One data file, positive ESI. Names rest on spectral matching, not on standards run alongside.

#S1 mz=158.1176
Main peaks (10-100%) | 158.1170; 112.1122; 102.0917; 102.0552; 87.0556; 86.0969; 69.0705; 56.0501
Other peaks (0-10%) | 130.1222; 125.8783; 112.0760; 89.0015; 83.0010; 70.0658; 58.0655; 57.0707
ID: Ion C8H16NO2+, likely [M+H]+ of C8H15NO2; structure open. Confidence 0.93. RT = 545 s.
Annotated peaks: 158.1170 C8H16NO2+ precursor; 130.1222 C7H16NO+; 112.1122 C7H14N+; 112.0760 C6H10NO+; 102.0917 C5H12NO+; 102.0552 C4H8NO2+; 86.0969 C5H12N+; 70.0658 C4H8N+; 69.0705 C5H9+; 57.0707 C4H9+; 56.0501 C3H6N+

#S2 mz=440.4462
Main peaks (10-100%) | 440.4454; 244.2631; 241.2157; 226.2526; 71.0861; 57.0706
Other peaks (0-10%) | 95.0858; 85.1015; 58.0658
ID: Ion C28H58NO2+, likely [M+H]+ of C28H57NO2; structure open. Class: Fatty Acyls. Confidence 0.99. RT = 547 s.
Annotated peaks: 440.4454 C28H58NO2+ precursor; 244.2631 C15H34NO+; 241.2157 C15H29O2+; 226.2526 C15H32N+; 95.0858 C7H11+; 85.1015 C6H13+; 71.0861 C5H11+; 58.0658 C3H8N+; 57.0706 C4H9+

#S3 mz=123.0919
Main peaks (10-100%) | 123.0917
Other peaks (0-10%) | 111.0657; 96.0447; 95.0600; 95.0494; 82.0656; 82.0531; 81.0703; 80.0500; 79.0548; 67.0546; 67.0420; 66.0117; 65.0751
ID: The ion is C7H11N2+. Confidence 0.99. RT = 547 s.
Annotated peaks: 123.0917 C7H11N2+ precursor; 95.0600 C5H7N2+; 82.0656 C5H8N+; 81.0703 C6H9+; 80.0500 C5H6N+; 79.0548 C6H7+; 67.0546 C5H7+

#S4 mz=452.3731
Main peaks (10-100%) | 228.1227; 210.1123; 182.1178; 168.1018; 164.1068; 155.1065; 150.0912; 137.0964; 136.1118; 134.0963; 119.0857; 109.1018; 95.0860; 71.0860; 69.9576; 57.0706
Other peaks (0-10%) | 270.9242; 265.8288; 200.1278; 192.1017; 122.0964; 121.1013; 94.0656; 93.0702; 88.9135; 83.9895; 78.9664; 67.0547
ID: Ion formula probably C27H50NO4+. Class: Fatty Acyls. Confidence 0.76. RT = 548 s.
Annotated peaks: 228.1227 C11H18NO4+; 210.1123 C11H16NO3+; 200.1278 C10H18NO3+; 192.1017 C11H14NO2+; 182.1178 C10H16NO2+; 168.1018 C9H14NO2+; 164.1068 C10H14NO+; 155.1065 C9H15O2+; 150.0912 C9H12NO+; 137.0964 C9H13O+; 136.1118 C9H14N+; 134.0963 C9H12N+; 121.1013 C9H13+; 119.0857 C9H11+; 109.1018 C8H13+; 95.0860 C7H11+; 94.0656 C6H8N+; 93.0702 C7H9+; 71.0860 C5H11+; 67.0547 C5H7+; 57.0706 C4H9+

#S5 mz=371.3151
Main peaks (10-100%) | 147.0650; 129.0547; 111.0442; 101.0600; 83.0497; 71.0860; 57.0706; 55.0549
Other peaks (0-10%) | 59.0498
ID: [M+H]+ of Di(2-ethylhexyl) adipate (C22H42O4); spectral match. CCCCC(CC)COC(=O)CCCCC(=O)OCC(CC)CCCC. Belongs to Fatty Acyls. RT = 548 s.
Annotated peaks: 147.0650 C6H11O4+; 129.0547 C6H9O3+; 111.0442 C6H7O2+; 101.0600 C5H9O2+; 83.0497 C5H7O+; 71.0860 C5H11+; 57.0706 C4H9+ (piece *CCCC); 55.0549 C4H7+

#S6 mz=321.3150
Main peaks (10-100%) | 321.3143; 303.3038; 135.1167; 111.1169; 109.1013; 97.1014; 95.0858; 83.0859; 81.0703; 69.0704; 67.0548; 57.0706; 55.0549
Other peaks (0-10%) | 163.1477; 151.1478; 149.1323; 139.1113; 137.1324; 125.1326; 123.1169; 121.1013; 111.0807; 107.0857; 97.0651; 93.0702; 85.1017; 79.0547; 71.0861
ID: The ion is C22H41O+. Confidence 1.00. RT = 549 s.
Annotated peaks: 321.3143 C22H41O+ precursor; 163.1477 C12H19+; 151.1478 C11H19+; 149.1323 C11H17+; 137.1324 C10H17+; 135.1167 C10H15+; 125.1326 C9H17+; 123.1169 C9H15+; 121.1013 C9H13+; 111.1169 C8H15+; 111.0807 C7H11O+; 109.1013 C8H13+; 107.0857 C8H11+; 97.1014 C7H13+; 97.0651 C6H9O+; 95.0858 C7H11+; 93.0702 C7H9+; 85.1017 C6H13+; 83.0859 C6H11+; 81.0703 C6H9+; 79.0547 C6H7+; 71.0861 C5H11+; 69.0704 C5H9+; 67.0548 C5H7+; 57.0706 C4H9+; 55.0549 C4H7+

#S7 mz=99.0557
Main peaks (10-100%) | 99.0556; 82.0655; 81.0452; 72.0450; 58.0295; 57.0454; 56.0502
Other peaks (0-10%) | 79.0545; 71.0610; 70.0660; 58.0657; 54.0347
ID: The ion is C4H7N2O+. Confidence 1.00. RT = 552 s.
Annotated peaks: 99.0556 C4H7N2O+ precursor; 81.0452 C4H5N2+; 72.0450 C3H6NO+; 71.0610 C3H7N2+; 58.0295 C2H4NO+; 57.0454 C2H5N2+; 56.0502 C3H6N+

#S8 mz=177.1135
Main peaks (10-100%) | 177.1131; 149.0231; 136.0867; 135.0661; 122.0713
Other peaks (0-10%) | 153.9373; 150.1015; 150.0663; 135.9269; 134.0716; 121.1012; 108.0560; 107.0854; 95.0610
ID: The ion is C9H13N4+. Confidence 1.00. RT = 553 s.
Annotated peaks: 177.1131 C9H13N4+ precursor; 136.0867 C7H10N3+; 135.0661 C6H7N4+; 134.0716 C7H8N3+; 122.0713 C6H8N3+; 108.0560 C5H6N3+; 95.0610 C5H7N2+

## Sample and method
MS platform: Q Exactive Plus
Sample: extract: methanol/dichloromethane/ethyl acetate/acetonitrile 1:1:1:1; method: C18 reverse phase, positive mode, Q Exactive Plus; state: VA; setting: city: Virginia Beach; material: backyard soil
Study: Universtiy of Oklahoma USA soils 2019
